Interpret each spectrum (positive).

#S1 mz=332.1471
**LOW (≤ 5 %)** 151.055 [C12H7+]	178.992
**MID (5–25 %)** 149.022 [C8H5O3+]	150.063	105.032 [C7H5O+ benzoyl]	315.134
**HIGH (> 25 %)** 149.059 [C9H9O2+ from *CCOC(=O)c1ccccc1]
Assignment: Diethylene glycol dibenzoate, O=C(OCCOCCOC(=O)c1ccccc1)c1ccccc1; C18H18O5, [M+NH4]+. No standard was run. (p = 0.94). Retention 49 s.
Ranked candidates for C18H18O5 [M+NH4]+: Diethylene glycol dibenzoate, O=C(OCCOCCOC(=O)c1ccccc1)c1ccccc1 (0.94); other (0.06)

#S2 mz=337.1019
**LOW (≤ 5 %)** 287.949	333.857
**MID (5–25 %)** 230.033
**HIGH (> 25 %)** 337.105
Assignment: Ion formula C18H18NaO5+; adduct and structure open. Another ion of the same compound would help confirm this. (p = 0.92). Retention 103 s.

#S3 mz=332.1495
**LOW (≤ 5 %)** 191.108 [C12H15O2+]	315.107	259.081
**MID (5–25 %)** 105.033 [C7H5O+ benzoyl]	150.058	315.134
**HIGH (> 25 %)** 149.060 [C9H9O2+ from *CCOC(=O)c1ccccc1]
Assignment: Diethylene glycol dibenzoate, O=C(OCCOCCOC(=O)c1ccccc1)c1ccccc1; C18H18O5, [M+NH4]+. No standard was run. Class: Benzene and substituted derivatives. (p = 0.96). Retention 182 s.
Ranked candidates for C18H18O5 [M+NH4]+: Diethylene glycol dibenzoate, O=C(OCCOCCOC(=O)c1ccccc1)c1ccccc1 (0.96); other (0.04)

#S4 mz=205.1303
**LOW (≤ 5 %)** 196.124	105.034 [C7H5O+]	163.020	145.117	179.117
**MID (5–25 %)** 178.120 [C9H17NNaO+ loss of HCN]
**HIGH (> 25 %)** 205.129 [precursor]
Assignment: C10H18N2NaO+; most likely C10H18N2O as [M+Na]+. No structure assigned. Another ion of the same compound would help confirm this. (p = 0.93). Retention 197 s.

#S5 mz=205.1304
**LOW (≤ 5 %)** 179.121	105.034 [C7H5O+]	107.042
**MID (5–25 %)** 178.118 [C9H17NNaO+ loss of HCN]
**HIGH (> 25 %)** 205.132 [precursor]
Assignment: C10H18N2NaO+; most likely C10H18N2O as [M+Na]+. No structure assigned. Another ion of the same compound would help confirm this. (p = 0.93). Retention 198 s.

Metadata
Acquired on: maXis
Run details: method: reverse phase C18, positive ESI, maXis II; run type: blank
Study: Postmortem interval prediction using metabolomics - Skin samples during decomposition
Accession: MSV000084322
